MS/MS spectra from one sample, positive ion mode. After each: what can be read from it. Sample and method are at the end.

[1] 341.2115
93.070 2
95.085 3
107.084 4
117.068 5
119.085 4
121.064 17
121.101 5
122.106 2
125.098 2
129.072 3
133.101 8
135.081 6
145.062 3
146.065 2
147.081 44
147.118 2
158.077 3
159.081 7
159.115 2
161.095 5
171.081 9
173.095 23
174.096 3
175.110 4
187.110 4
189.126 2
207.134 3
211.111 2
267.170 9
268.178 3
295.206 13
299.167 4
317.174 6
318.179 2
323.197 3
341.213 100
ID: Composition C22H29O3+; not identified further. Likely class: Steroids and steroid derivatives. Confidence 1.00. RT 295 s.
Peaks: m/z 93.070 C7H9+; m/z 95.085 C7H11+; m/z 119.085 C9H11+; m/z 121.064 C8H9O+; m/z 121.101 C9H13+; m/z 133.101 C10H13+; m/z 147.081 C10H11O+; m/z 161.095 C11H13O+; m/z 171.081 C12H11O+; m/z 173.095 C12H13O+; m/z 175.110 C12H15O+; m/z 187.110 C13H15O+; m/z 189.126 C13H17O+; m/z 211.111 C15H15O+; m/z 295.206 C21H27O+ (loss of CH2O2); m/z 341.213 C22H29O3+ (precursor)

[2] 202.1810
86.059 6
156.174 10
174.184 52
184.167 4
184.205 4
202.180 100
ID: Likely formula C11H23NO2 ([M+H]+, ion C11H24NO2+). Confidence 0.95. RT 262 s.
Peaks: m/z 86.059 C4H8NO+; m/z 156.174 C10H22N+ (loss of CH2O2); m/z 174.184 C10H24NO+ (loss of CO); m/z 202.180 C11H24NO2+ (precursor)
Structure candidates for C11H23NO2 [M+H]+, most likely first: CCCCCCCCN(C=O)CCO (in silico) (18%); something else (82%)

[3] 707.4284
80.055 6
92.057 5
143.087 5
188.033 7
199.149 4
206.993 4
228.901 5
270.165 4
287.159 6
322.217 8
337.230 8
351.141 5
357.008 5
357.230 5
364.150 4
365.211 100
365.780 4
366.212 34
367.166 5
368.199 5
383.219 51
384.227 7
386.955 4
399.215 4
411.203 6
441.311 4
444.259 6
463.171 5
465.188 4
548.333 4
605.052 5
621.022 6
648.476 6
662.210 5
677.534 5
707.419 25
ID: Composition C44H60NaO6+; not identified further. Another ion of the same compound would help confirm this. Confidence 0.91. RT 300 s.
Peaks: m/z 365.211 C24H29O3+; m/z 367.166 C24H24NaO2+; m/z 441.311 C30H42NaO+; m/z 707.419 C44H60NaO6+ (precursor)

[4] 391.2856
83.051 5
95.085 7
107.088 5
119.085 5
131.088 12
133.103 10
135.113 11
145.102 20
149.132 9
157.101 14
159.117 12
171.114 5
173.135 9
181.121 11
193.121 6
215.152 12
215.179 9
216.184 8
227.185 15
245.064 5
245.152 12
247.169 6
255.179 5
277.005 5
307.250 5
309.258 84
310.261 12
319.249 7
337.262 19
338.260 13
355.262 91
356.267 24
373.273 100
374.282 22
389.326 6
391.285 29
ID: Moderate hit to 12-Ketolithocholic acid, CC(CCC(=O)O)C1CCC2C3CCC4CC(O)CCC4(C)C3CC(=O)C12C; C24H38O4 as [M+H]+. The formula is firmer than the structure. Belongs to Lipids and lipid-like molecules / Steroids and steroid derivatives. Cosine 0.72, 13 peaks. RT 302 s.
Peaks: m/z 149.132 C11H17+; m/z 193.121 C12H17O2+; m/z 215.179 C16H23+; m/z 245.152 C16H21O2+; m/z 247.169 C16H23O2+; m/z 309.258 C23H33+ (loss of CH6O4); m/z 338.260 C24H34O+•; m/z 355.262 C24H35O2+ (loss of 2 H2O); m/z 373.273 C24H37O3+ (loss of H2O); m/z 374.282 C24H38O3+•; m/z 391.285 C24H39O4+ (precursor)

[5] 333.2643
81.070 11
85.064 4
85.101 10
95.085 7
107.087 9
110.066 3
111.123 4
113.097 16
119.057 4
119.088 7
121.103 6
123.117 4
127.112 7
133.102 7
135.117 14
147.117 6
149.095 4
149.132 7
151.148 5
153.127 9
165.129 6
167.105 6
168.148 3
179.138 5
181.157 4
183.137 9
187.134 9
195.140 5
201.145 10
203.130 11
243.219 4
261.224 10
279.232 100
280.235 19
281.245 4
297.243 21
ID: Likely formula C18H36O5 ([M+H]+, ion C18H37O5+). Likely class: Fatty Acyls. Confidence 0.95. RT 284 s.
Peaks: m/z 81.070 C6H9+; m/z 85.064 C5H9O+; m/z 85.101 C6H13+; m/z 95.085 C7H11+; m/z 113.097 C7H13O+; m/z 127.112 C8H15O+; m/z 135.117 C10H15+; m/z 147.117 C11H15+; m/z 149.132 C11H17+; m/z 151.148 C11H19+; m/z 153.127 C10H17O+; m/z 167.105 C10H15O2+; m/z 183.137 C11H19O2+; m/z 279.232 C18H31O2+ (loss of 3 H2O); m/z 297.243 C18H33O3+ (loss of 2 H2O)
Structure candidates for C18H36O5 [M+H]+, most likely first: 10,11,12-trihydroxyoctadecanoic acid, CCCCCCC(O)C(O)C(O)CCCCCCCCC(=O)O (9%); 9,11,12-trihydroxyoctadecanoic acid, CCCCCCC(O)C(O)CC(O)CCCCCCCC(=O)O (4%); 9,10,12-trihydroxyoctadecanoic acid, CCCCCCC(O)CC(O)C(O)CCCCCCCC(=O)O (4%); Isophloionolic acid, O=C(O)CCCCCCCC(O)C(O)CCCCCCCCO (3%); something else (80%)

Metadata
Sample origin: Homo sapiens
MS platform: maXis
Study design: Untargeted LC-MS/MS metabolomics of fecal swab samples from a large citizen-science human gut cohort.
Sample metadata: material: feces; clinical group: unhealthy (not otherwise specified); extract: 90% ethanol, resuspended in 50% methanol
Data set: AmericanGut3K dataset
MassIVE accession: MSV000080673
